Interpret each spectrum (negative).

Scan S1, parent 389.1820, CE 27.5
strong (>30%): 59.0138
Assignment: Ion formula C18H29O9-; adduct and structure open. Estimated probability 1.00.
Assigned peaks: 59.0138 = C2H3O2-

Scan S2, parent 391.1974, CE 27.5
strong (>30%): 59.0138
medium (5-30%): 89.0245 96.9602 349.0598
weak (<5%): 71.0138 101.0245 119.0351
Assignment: Ion formula C18H31O9-; adduct and structure open. Class: Fatty Acyls. Estimated probability 1.00.
Assigned peaks: 89.0245 = C3H5O3-; 71.0138 = C3H3O2-; 59.0138 = C2H3O2-

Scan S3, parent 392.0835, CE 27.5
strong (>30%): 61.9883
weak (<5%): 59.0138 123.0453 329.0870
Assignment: Precursor ion composition C14H18NO12-; no structure assigned.

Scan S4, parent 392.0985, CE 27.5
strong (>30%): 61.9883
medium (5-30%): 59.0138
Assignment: The ion is best explained as C18H18NO9-.
Assigned peaks: 59.0138 = C2H3O2-

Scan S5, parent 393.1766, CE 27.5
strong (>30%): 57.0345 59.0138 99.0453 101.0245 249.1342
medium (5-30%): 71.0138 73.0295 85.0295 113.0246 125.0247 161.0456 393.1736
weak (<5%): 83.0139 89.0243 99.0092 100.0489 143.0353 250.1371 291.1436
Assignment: Ion formula C17H29O10-; adduct and structure open. Class: Saccharolipids. Estimated probability 1.00.
Assigned peaks: 393.1736 = C17H29O10- precursor; 249.1342 = C11H21O6-; 161.0456 = C6H9O5-; 125.0247 = C6H5O3-; 113.0246 = C5H5O3-; 101.0245 = C4H5O3-; 99.0453 = C5H7O2-; 85.0295 = C4H5O2-; 83.0139 = C4H3O2-; 73.0295 = C3H5O2-; 71.0138 = C3H3O2-; 59.0138 = C2H3O2-; 57.0345 = C3H5O-

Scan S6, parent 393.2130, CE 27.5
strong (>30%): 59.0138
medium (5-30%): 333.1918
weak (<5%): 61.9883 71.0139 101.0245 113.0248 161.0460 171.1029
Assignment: Ion formula C18H33O9-; adduct and structure open. Class: Fatty Acyls. Estimated probability 0.98.
Assigned peaks: 333.1918 = C16H29O7- loss of C2H4O2; 71.0139 = C3H3O2-; 59.0138 = C2H3O2-
Chance of each structure: 0.09 CC(CCCCCCCC(O)CC(=O)O)OC1OC(CO)C(O)C(O)C1O as [M-H]- (in silico); 0.04 p-Menthane-7,8-diol 8-glucoside, CC(C)(OC1OC(CO)C(O)C(O)C1O)C1CCC(CO)CC1 as [M+CH3COO]-; 0.87 not listed

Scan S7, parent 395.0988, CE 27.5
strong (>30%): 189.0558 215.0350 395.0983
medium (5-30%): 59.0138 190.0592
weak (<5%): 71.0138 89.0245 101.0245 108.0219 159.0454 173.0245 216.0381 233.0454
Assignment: Ion C18H19O10-, likely [M-H]- of C18H20O10; structure open. Estimated probability 0.80.
Assigned peaks: 395.0983 = C18H19O10- precursor; 233.0454 = C12H9O5-; 215.0350 = C12H7O4-; 189.0558 = C11H9O3-; 71.0138 = C3H3O2-; 59.0138 = C2H3O2-
Chance of each structure for C18H20O10 [M-H]-: 0.11 COc1c(C=CC(=O)O)c(OC2OC(CO)C(O)C(O)C2O)cc2occc12; 0.89 not listed

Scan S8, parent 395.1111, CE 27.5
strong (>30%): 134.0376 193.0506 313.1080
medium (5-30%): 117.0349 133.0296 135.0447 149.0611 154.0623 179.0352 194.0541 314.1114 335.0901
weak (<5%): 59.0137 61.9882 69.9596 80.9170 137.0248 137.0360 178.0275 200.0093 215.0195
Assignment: Unknown.

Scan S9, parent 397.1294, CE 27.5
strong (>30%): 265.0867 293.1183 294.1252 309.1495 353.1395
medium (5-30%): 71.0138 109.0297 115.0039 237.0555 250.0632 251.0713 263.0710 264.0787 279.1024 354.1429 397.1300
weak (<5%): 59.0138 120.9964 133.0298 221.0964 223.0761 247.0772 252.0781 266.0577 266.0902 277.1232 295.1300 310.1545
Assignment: Ion C22H21O7-, likely [M-H]- of C22H22O7; structure open. Estimated probability 0.99.
Assigned peaks: 397.1300 = C22H21O7- precursor; 353.1395 = C21H21O5- loss of CO2; 309.1495 = C20H21O3- loss of C2O4; 293.1183 = C19H17O3-; 279.1024 = C18H15O3-; 265.0867 = C17H13O3-; 263.0710 = C17H11O3-; 251.0713 = C16H11O3-; 237.0555 = C15H9O3-; 115.0039 = C4H3O4-; 109.0297 = C6H5O2-; 71.0138 = C3H3O2-; 59.0138 = C2H3O2-

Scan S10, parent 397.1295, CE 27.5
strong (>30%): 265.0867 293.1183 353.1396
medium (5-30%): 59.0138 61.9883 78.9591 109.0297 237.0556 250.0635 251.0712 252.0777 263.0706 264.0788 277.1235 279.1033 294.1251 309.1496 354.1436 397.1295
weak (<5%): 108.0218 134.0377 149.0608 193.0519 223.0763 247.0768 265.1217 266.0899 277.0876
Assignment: Ion C22H21O7-, likely [M-H]- of C22H22O7; structure open. Estimated probability 0.99.
Assigned peaks: 397.1295 = C22H21O7- precursor; 353.1396 = C21H21O5- loss of CO2; 309.1496 = C20H21O3- loss of C2O4; 293.1183 = C19H17O3-; 279.1033 = C18H15O3-; 277.1235 = C19H17O2-; 265.0867 = C17H13O3-; 263.0706 = C17H11O3-; 251.0712 = C16H11O3-; 250.0635 = C16H10O3-•; 247.0768 = C17H11O2-; 237.0556 = C15H9O3-; 109.0297 = C6H5O2-; 59.0138 = C2H3O2-

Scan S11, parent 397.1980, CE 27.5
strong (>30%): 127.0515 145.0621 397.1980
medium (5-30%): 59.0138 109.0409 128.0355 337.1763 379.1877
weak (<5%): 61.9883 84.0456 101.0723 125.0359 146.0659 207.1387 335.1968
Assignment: Ion C19H29N2O7-, likely [M-H]- of C19H30N2O7; structure open. Class: Carboxylic acids and derivatives. Estimated probability 0.98.
Assigned peaks: 397.1980 = C19H29N2O7- precursor; 379.1877 = C19H27N2O6- loss of H2O; 337.1763 = C17H25N2O5- loss of C2H4O2; 145.0621 = C5H9N2O3-; 128.0355 = C5H6NO3-; 127.0515 = C5H7N2O2-; 125.0359 = C5H5N2O2-; 109.0409 = C5H5N2O-; 84.0456 = C4H6NO-; 59.0138 = C2H3O2-

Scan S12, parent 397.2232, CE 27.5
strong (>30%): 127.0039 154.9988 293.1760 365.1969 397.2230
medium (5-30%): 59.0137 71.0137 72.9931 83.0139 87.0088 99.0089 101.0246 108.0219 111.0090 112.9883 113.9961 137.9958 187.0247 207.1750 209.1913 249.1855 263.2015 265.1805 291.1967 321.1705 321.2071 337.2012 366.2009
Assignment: Ion formula C21H33O7-; adduct and structure open. Estimated probability 0.98.
Assigned peaks: 397.2230 = C21H33O7- precursor; 365.1969 = C20H29O6- loss of CH4O; 337.2012 = C19H29O5- loss of C2H4O2; 321.2071 = C19H29O4- loss of C2H4O3; 321.1705 = C18H25O5- loss of C3H8O2; 293.1760 = C17H25O4-; 291.1967 = C18H27O3-; 265.1805 = C16H25O3-; 263.2015 = C17H27O2-; 249.1855 = C16H25O2-; 209.1913 = C14H25O-; 207.1750 = C14H23O-; 187.0247 = C7H7O6-; 127.0039 = C5H3O4-; 112.9883 = C4HO4-; 111.0090 = C5H3O3-; 101.0246 = C4H5O3-; 99.0089 = C4H3O3-; 87.0088 = C3H3O3-; 83.0139 = C4H3O2-; 72.9931 = C2HO3-; 71.0137 = C3H3O2-; 59.0137 = C2H3O2-

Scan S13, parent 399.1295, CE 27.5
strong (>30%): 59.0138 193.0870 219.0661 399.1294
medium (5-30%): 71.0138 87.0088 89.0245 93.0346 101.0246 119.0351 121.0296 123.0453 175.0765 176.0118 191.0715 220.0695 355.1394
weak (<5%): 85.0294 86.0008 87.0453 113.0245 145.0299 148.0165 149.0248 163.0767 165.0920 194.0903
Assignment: Ion C18H23O10-, likely [M-H]- of C18H24O10; structure open. Estimated probability 0.96.
Assigned peaks: 399.1294 = C18H23O10- precursor; 355.1394 = C17H23O8- loss of CO2; 219.0661 = C12H11O4-; 193.0870 = C11H13O3-; 191.0715 = C11H11O3-; 175.0765 = C11H11O2-; 163.0767 = C10H11O2-; 123.0453 = C7H7O2-; 121.0296 = C7H5O2-; 119.0351 = C4H7O4-; 113.0245 = C5H5O3-; 101.0246 = C4H5O3-; 93.0346 = C6H5O-; 89.0245 = C3H5O3-; 87.0088 = C3H3O3-; 85.0294 = C4H5O2-; 71.0138 = C3H3O2-; 59.0138 = C2H3O2-

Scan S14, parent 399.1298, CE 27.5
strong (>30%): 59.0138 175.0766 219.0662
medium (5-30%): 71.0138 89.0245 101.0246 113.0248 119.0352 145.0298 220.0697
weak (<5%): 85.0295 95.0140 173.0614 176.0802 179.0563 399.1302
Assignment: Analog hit: Secologanic acid | C=CC1C(OC2OC(CO)C(O)C(O)C2O)OC=C2C(=O)OC(O)CC21 | [M-H]- | delta +26.0157 | +C2H2. Formula C18H24O10, [M-H]-. The formula is firmer than the structure.
Assigned peaks: 399.1302 = C18H23O10- precursor; 219.0662 = C12H11O4-; 179.0563 = C6H11O6-; 175.0766 = C11H11O2-; 173.0614 = C11H9O2-; 119.0352 = C4H7O4-; 113.0248 = C5H5O3-; 101.0246 = C4H5O3-; 95.0140 = C5H3O2-; 89.0245 = C3H5O3-; 85.0295 = C4H5O2-; 71.0138 = C3H3O2-; 59.0138 = C2H3O2-

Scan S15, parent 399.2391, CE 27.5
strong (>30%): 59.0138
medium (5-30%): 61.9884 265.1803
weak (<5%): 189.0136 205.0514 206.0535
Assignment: Ion formula C21H35O7-; adduct and structure open. Estimated probability 0.97.
Assigned peaks: 265.1803 = C16H25O3-; 59.0138 = C2H3O2-

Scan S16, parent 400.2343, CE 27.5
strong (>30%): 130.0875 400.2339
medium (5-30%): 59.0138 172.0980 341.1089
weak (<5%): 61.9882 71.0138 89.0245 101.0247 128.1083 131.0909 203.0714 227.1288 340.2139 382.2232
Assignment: Ion formula probably C20H34NO7-. Class: Carboxylic acids and derivatives. Estimated probability 0.86.
Assigned peaks: 400.2339 = C20H34NO7- precursor; 172.0980 = C8H14NO3-; 130.0875 = C6H12NO2-; 89.0245 = C3H5O3-; 59.0138 = C2H3O2-

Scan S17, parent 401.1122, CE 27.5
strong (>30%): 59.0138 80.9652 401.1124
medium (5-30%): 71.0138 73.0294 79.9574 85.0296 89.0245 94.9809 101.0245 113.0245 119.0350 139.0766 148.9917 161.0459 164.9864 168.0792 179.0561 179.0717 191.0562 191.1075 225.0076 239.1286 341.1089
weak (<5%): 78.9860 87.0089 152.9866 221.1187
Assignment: Ion formula probably C14H25O11S-. Estimated probability 0.58.
Assigned peaks: 401.1124 = C14H25O11S- precursor; 341.1089 = C12H21O11- loss of C2H4S; 239.1286 = C13H19O4-; 225.0076 = C6H9O7S-; 221.1187 = C13H17O3-; 191.1075 = C12H15O2-; 191.0562 = C7H11O6-; 179.0717 = C10H11O3-; 179.0561 = C6H11O6-; 168.0792 = C9H12O3-•; 164.9864 = C4H5O5S-; 161.0459 = C6H9O5-; 152.9866 = C3H5O5S-; 148.9917 = C4H5O4S-; 139.0766 = C8H11O2-; 119.0350 = C4H7O4-; 113.0245 = C5H5O3-; 101.0245 = C4H5O3-; 94.9809 = CH3O3S-; 89.0245 = C3H5O3-; 87.0089 = C3H3O3-; 85.0296 = C4H5O2-; 80.9652 = HO3S-; 78.9860 = CH3O2S-; 73.0294 = C3H5O2-; 71.0138 = C3H3O2-; 59.0138 = C2H3O2-

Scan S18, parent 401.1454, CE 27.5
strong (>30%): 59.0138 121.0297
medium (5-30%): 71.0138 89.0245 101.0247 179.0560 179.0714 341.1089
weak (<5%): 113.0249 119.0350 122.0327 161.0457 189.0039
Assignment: Ion formula probably C18H25O10-. Estimated probability 0.80.
Assigned peaks: 179.0714 = C10H11O3-; 179.0560 = C6H11O6-; 121.0297 = C7H5O2-; 119.0350 = C4H7O4-; 113.0249 = C5H5O3-; 101.0247 = C4H5O3-; 89.0245 = C3H5O3-; 71.0138 = C3H3O2-; 59.0138 = C2H3O2-

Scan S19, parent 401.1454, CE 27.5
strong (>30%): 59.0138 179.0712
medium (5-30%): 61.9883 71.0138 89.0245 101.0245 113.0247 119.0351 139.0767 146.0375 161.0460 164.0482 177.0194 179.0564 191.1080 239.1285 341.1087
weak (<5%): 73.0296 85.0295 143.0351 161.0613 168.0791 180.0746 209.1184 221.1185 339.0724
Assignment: Ion formula C18H25O10-; adduct and structure open. Class: Organooxygen compounds. Estimated probability 1.00.
Assigned peaks: 239.1285 = C13H19O4-; 191.1080 = C12H15O2-; 179.0712 = C10H11O3-; 179.0564 = C6H11O6-; 177.0194 = C9H5O4-; 161.0613 = C10H9O2-; 161.0460 = C6H9O5-; 146.0375 = C9H6O2-•; 139.0767 = C8H11O2-; 119.0351 = C4H7O4-; 113.0247 = C5H5O3-; 101.0245 = C4H5O3-; 89.0245 = C3H5O3-; 85.0295 = C4H5O2-; 71.0138 = C3H3O2-; 59.0138 = C2H3O2-

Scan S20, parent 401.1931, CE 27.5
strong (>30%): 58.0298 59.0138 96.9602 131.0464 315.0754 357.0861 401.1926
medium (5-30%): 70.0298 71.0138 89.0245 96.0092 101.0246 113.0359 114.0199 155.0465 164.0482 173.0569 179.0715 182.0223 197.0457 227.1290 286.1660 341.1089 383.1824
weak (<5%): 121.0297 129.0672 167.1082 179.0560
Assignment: Ion C18H29N2O8-, likely [M-H]- of C18H30N2O8; structure open. Estimated probability 0.96.
Assigned peaks: 401.1926 = C18H29N2O8- precursor; 383.1824 = C18H27N2O7- loss of H2O; 286.1660 = C14H24NO5-; 227.1290 = C12H19O4-; 197.0457 = C9H9O5-; 182.0223 = C8H6O5-•; 179.0715 = C10H11O3-; 179.0560 = C6H11O6-; 173.0569 = C6H9N2O4-; 167.1082 = C10H15O2-; 164.0482 = C9H8O3-•; 155.0465 = C6H7N2O3-; 131.0464 = C4H7N2O3-; 129.0672 = C5H9N2O2-; 121.0297 = C7H5O2-; 114.0199 = C4H4NO3-; 113.0359 = C4H5N2O2-; 101.0246 = C4H5O3-; 96.0092 = C4H2NO2-; 89.0245 = C3H5O3-; 71.0138 = C3H3O2-; 70.0298 = C3H4NO-; 59.0138 = C2H3O2-; 58.0298 = C2H4NO-

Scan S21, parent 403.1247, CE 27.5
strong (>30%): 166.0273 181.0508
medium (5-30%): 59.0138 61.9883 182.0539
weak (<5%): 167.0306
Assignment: Ion formula C17H23O11-; adduct and structure open. Estimated probability 1.00.
Assigned peaks: 181.0508 = C9H9O4-; 166.0273 = C8H6O4-•; 59.0138 = C2H3O2-

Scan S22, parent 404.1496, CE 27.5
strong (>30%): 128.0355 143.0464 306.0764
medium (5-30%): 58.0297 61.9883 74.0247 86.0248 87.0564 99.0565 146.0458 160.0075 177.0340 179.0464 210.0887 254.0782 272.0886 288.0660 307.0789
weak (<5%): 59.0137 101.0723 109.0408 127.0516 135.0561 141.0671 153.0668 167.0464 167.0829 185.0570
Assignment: Ion formula C16H26N3O7S-; adduct and structure open. Class: Carboxylic acids and derivatives. Estimated probability 0.98.
Assigned peaks: 306.0764 = C10H16N3O6S- loss of C6H10O; 288.0660 = C10H14N3O5S-; 272.0886 = C10H14N3O6-; 254.0782 = C10H12N3O5-; 210.0887 = C9H12N3O3-; 179.0464 = C8H7N2O3-; 160.0075 = C5H6NO3S-; 153.0668 = C7H9N2O2-; 146.0458 = C5H8NO4-; 143.0464 = C5H7N2O3-; 128.0355 = C5H6NO3-; 99.0565 = C4H7N2O-; 87.0564 = C3H7N2O-; 86.0248 = C3H4NO2-; 74.0247 = C2H4NO2-; 58.0297 = C2H4NO-

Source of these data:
Study organism: Coriandrum sativum
MS platform: Q Exactive
Data set: Reference metabolome of Coriandrum sativum, several tissues, redundant spectra removed
